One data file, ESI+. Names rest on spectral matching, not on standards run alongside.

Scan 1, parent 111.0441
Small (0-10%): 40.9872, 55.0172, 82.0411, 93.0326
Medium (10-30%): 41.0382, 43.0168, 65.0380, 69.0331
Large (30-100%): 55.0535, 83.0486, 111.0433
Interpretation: The ion is C6H7O2+. Retention 1.5 min.
Peaks: 111.0433 = C6H7O2+ (precursor); 93.0326 = C6H5O+; 83.0486 = C5H7O+; 69.0331 = C4H5O+; 65.0380 = C5H5+; 55.0535 = C4H7+; 43.0168 = C2H3O+; 41.0382 = C3H5+

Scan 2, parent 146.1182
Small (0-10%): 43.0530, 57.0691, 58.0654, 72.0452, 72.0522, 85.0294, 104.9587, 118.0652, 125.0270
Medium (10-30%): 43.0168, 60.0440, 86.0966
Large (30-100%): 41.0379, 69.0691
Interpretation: The ion is C7H16NO2+. Retention 1.5 min.
Peaks: 86.0966 = C5H12N+; 72.0452 = C3H6NO+; 69.0691 = C5H9+; 60.0440 = C2H6NO+; 57.0691 = C4H9+; 43.0530 = C3H7+; 43.0168 = C2H3O+; 41.0379 = C3H5+

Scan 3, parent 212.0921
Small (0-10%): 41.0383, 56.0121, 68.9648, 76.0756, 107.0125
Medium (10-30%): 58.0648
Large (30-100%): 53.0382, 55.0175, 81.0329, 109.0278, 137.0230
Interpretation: Ion C10H14NO4+, likely [M+H]+ of C10H13NO4; structure open. Retention 1.6 min.
Possible structures for C10H13NO4 [M+H]+ (probability): 0.32 2,3-dihydroxy-N-(3-hydroxypropyl)benzamide, O=C(NCCCO)c1cccc(O)c1O; 0.04 2,5-dihydroxy-N-(2-hydroxypropyl)benzamide, CC(O)CNC(=O)c1cc(O)ccc1O; 0.04 2,5-dihydroxy-N-(3-hydroxypropyl)benzamide, O=C(NCCCO)c1cc(O)ccc1O (in silico); 0.60 none of these
Peaks: 137.0230 = C7H5O3+; 109.0278 = C6H5O2+; 81.0329 = C5H5O+; 76.0756 = C3H10NO+; 58.0648 = C3H8N+; 55.0175 = C3H3O+; 53.0382 = C4H5+; 41.0383 = C3H5+

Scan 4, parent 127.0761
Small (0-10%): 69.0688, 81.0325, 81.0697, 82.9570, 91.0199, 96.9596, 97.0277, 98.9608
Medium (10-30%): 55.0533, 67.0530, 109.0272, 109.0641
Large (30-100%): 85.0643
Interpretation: The ion is C7H11O2+. Retention 1.7 min.
Peaks: 109.0641 = C7H9O+; 85.0643 = C5H9O+; 81.0325 = C5H5O+; 69.0688 = C5H9+; 67.0530 = C5H7+; 55.0533 = C4H7+

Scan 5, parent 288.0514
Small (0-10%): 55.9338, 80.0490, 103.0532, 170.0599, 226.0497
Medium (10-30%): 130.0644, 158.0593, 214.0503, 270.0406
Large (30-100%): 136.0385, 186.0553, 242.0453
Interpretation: Ion C14H10NO6+, likely [M+H]+ of C14H9NO6; structure open. Class: Benzopyrans. Retention 1.8 min.
Possible structures for C14H9NO6 [M+H]+ (probability): 0.46 Cc1cc2oc3cc(O)c(O)c(C(=O)O)c3c(=O)c2cn1; 0.54 none of these
Peaks: 242.0453 = C13H8NO4+; 226.0497 = C13H8NO3+; 214.0503 = C12H8NO3+; 186.0553 = C11H8NO2+; 170.0599 = C11H8NO+; 158.0593 = C10H8NO+; 136.0385 = C7H6NO2+; 103.0532 = C8H7+

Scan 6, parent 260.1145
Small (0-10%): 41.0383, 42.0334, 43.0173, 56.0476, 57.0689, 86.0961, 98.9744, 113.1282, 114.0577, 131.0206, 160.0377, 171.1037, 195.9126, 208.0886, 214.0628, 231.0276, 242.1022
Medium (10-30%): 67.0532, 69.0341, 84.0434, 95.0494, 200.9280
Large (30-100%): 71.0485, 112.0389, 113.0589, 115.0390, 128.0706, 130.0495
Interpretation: Ion formula probably C11H18NO6+. Retention 1.8 min.
Peaks: 242.1022 = C11H16NO5+; 160.0377 = C9H6NO2+; 130.0495 = C5H8NO3+; 128.0706 = C6H10NO2+; 115.0390 = C5H7O3+; 113.0589 = C6H9O2+; 112.0389 = C5H6NO2+; 95.0494 = C6H7O+; 86.0961 = C5H12N+; 84.0434 = C4H6NO+; 71.0485 = C4H7O+; 69.0341 = C4H5O+; 67.0532 = C5H7+; 43.0173 = C2H3O+; 42.0334 = C2H4N+; 41.0383 = C3H5+

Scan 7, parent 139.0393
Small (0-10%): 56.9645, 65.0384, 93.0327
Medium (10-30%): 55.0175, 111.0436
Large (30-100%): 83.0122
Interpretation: The ion is C7H7O3+. Retention 1.9 min.
Peaks: 111.0436 = C6H7O2+; 93.0327 = C6H5O+; 83.0122 = C4H3O2+; 55.0175 = C3H3O+

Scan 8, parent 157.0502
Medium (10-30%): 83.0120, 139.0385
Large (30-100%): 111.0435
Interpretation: Ion C7H9O4+, likely [M+H]+ of C7H8O4; structure open. Retention 1.9 min.
Possible structures for C7H8O4 [M+H]+ (probability): 0.24 Deoxypatulinic acid, O=C(O)CC1=COCCC1=O; 0.07 4,7-dioxohept-5-enoic acid, O=CC=CC(=O)CCC(=O)O; 0.69 none of these
Peaks: 139.0385 = C7H7O3+; 111.0435 = C6H7O2+; 83.0120 = C4H3O2+

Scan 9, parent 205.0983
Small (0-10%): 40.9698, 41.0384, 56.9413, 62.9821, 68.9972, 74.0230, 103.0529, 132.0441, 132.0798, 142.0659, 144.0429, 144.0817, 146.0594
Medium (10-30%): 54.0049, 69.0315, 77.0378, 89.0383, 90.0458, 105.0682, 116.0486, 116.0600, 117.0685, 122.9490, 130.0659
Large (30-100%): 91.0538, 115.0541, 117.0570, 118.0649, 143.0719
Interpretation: Ion C11H13N2O2+, likely [M+H]+ of C11H12N2O2; structure open. Retention 2.1 min.
Possible structures for C11H12N2O2 [M+H]+ (probability): 0.30 Tryptophan, NC(Cc1c[nH]c2ccccc12)C(=O)O; 0.70 none of these
Peaks: 146.0594 = C9H8NO+; 144.0429 = C9H6NO+; 143.0719 = C10H9N+•; 132.0798 = C9H10N+; 118.0649 = C8H8N+; 117.0685 = C9H9+; 117.0570 = C8H7N+•; 116.0486 = C8H6N+; 115.0541 = C9H7+; 91.0538 = C7H7+; 90.0458 = C7H6+•; 89.0383 = C7H5+; 77.0378 = C6H5+; 74.0230 = C2H4NO2+; 68.9972 = C3HO2+; 41.0384 = C3H5+

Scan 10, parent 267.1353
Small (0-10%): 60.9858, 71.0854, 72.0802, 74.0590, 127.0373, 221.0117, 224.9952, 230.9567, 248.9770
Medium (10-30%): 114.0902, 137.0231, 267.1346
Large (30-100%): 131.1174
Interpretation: Ion C13H19N2O4+, likely [M+H]+ of C13H18N2O4; structure open. Class: Benzene and substituted derivatives. Retention 2.1 min.
Possible structures for C13H18N2O4 [M+H]+ (probability): 0.15 CC(=O)NCCCCNC(=O)c1cccc(O)c1O (in silico); 0.03 CC(=O)NCCCCNC(=O)c1ccc(O)cc1O (in silico); 0.82 none of these
Peaks: 267.1346 = C13H19N2O4+ (precursor); 137.0231 = C7H5O3+; 131.1174 = C6H15N2O+; 114.0902 = C6H12NO+; 74.0590 = C3H8NO+; 72.0802 = C4H10N+; 71.0854 = C5H11+

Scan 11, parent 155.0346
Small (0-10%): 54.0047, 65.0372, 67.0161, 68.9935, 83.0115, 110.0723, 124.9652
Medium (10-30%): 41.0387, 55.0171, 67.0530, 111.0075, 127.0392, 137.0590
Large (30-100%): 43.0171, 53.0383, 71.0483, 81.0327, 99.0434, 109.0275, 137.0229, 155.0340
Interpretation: Level 3: C7H6O4 | [M+H]+ | patulin or isomer | O=C1C=C2C(=CCOC2O)O1. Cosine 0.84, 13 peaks. Retention 2.1 min.
Peaks: 155.0340 = C7H7O4+ (precursor); 137.0229 = C7H5O3+; 127.0392 = C6H7O3+; 111.0075 = C5H3O3+; 109.0275 = C6H5O2+; 99.0434 = C5H7O2+; 83.0115 = C4H3O2+; 81.0327 = C5H5O+; 71.0483 = C4H7O+; 67.0530 = C5H7+; 55.0171 = C3H3O+; 53.0383 = C4H5+

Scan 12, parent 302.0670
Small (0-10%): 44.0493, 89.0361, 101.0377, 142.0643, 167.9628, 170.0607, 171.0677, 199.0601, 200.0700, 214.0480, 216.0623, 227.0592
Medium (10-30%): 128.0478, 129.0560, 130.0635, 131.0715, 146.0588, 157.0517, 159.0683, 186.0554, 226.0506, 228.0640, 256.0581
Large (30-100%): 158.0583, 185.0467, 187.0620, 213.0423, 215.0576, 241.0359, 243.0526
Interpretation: Ion C15H12NO6+, likely [M+H]+ of C15H11NO6; structure open. Retention 2.1 min.
Peaks: 256.0581 = C14H10NO4+; 243.0526 = C13H9NO4+•; 241.0359 = C13H7NO4+•; 228.0640 = C13H10NO3+; 215.0576 = C12H9NO3+•; 213.0423 = C12H7NO3+•; 200.0700 = C12H10NO2+; 187.0620 = C11H9NO2+•; 186.0554 = C11H8NO2+; 185.0467 = C11H7NO2+•; 159.0683 = C10H9NO+•; 157.0517 = C10H7NO+•; 146.0588 = C9H8NO+; 142.0643 = C10H8N+; 131.0715 = C9H9N+•; 129.0560 = C9H7N+•; 101.0377 = C8H5+

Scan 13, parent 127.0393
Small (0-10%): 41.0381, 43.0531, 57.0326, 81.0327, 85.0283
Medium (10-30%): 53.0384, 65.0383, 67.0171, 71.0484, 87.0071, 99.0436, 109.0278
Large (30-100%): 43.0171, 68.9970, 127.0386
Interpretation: The ion is C6H7O3+. Class: Pyrans. May be an in-source fragment. Retention 2.2 min.
Peaks: 127.0386 = C6H7O3+ (precursor); 109.0278 = C6H5O2+; 99.0436 = C5H7O2+; 87.0071 = C3H3O3+; 85.0283 = C4H5O2+; 81.0327 = C5H5O+; 71.0484 = C4H7O+; 68.9970 = C3HO2+; 67.0171 = C4H3O+; 65.0383 = C5H5+; 57.0326 = C3H5O+; 53.0384 = C4H5+; 43.0531 = C3H7+; 43.0171 = C2H3O+; 41.0381 = C3H5+

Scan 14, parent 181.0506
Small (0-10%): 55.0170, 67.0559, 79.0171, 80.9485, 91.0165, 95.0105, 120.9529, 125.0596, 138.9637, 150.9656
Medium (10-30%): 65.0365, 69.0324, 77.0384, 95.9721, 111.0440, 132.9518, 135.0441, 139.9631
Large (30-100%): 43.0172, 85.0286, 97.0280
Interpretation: The ion is C9H9O4+. Retention 2.3 min.
Peaks: 135.0441 = C8H7O2+; 125.0596 = C7H9O2+; 111.0440 = C6H7O2+; 97.0280 = C5H5O2+; 85.0286 = C4H5O2+; 79.0171 = C5H3O+; 77.0384 = C6H5+; 69.0324 = C4H5O+; 55.0170 = C3H3O+; 43.0172 = C2H3O+

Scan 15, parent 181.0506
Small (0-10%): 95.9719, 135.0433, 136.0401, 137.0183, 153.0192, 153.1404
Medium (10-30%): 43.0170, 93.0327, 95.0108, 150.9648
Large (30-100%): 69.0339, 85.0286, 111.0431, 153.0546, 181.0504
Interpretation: No annotation. Retention 2.3 min.

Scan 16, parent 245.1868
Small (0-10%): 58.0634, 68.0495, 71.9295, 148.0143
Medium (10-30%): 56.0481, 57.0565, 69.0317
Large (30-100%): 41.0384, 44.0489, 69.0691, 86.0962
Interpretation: Ion C12H25N2O3+, likely [M+H]+ of C12H24N2O3; structure open. Class: Carboxylic acids and derivatives. Retention 2.3 min.
Peaks: 86.0962 = C5H12N+; 69.0691 = C5H9+; 68.0495 = C4H6N+; 44.0489 = C2H6N+; 41.0384 = C3H5+

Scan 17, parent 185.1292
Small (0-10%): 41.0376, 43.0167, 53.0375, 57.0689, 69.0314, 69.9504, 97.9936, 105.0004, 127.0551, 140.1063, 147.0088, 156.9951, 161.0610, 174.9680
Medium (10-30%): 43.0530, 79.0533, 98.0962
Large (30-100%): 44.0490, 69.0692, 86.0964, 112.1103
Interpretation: Ion C9H17N2O2+, likely [M+H]+ of C9H16N2O2; structure open. Retention 2.4 min.
Possible structures for C9H16N2O2 [M+H]+ (probability): 0.22 3-methyl-6-(2-methylpropyl)piperazine-2,5-dione, CC(C)CC1NC(=O)C(C)NC1=O; 0.08 3-[(2S)-Butan-2-yl]-6-methylpiperazine-2,5-dione, CCC(C)C1NC(=O)C(C)NC1=O; 0.03 3-tert-butyl-6-methylpiperazine-2,5-dione, CC1NC(=O)C(C(C)(C)C)NC1=O; 0.67 none of these
Peaks: 140.1063 = C8H14NO+; 98.0962 = C6H12N+; 86.0964 = C5H12N+; 79.0533 = C6H7+; 69.0692 = C5H9+; 53.0375 = C4H5+; 44.0490 = C2H6N+; 43.0530 = C3H7+; 43.0167 = C2H3O+; 41.0376 = C3H5+

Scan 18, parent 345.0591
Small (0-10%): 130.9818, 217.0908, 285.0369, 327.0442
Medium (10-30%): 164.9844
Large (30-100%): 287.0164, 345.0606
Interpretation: Unassigned. Retention 2.4 min.

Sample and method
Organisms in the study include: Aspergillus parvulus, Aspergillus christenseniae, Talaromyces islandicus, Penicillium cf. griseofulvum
Mass spectrometer: 6545 Q-TOF LC/MS
Study: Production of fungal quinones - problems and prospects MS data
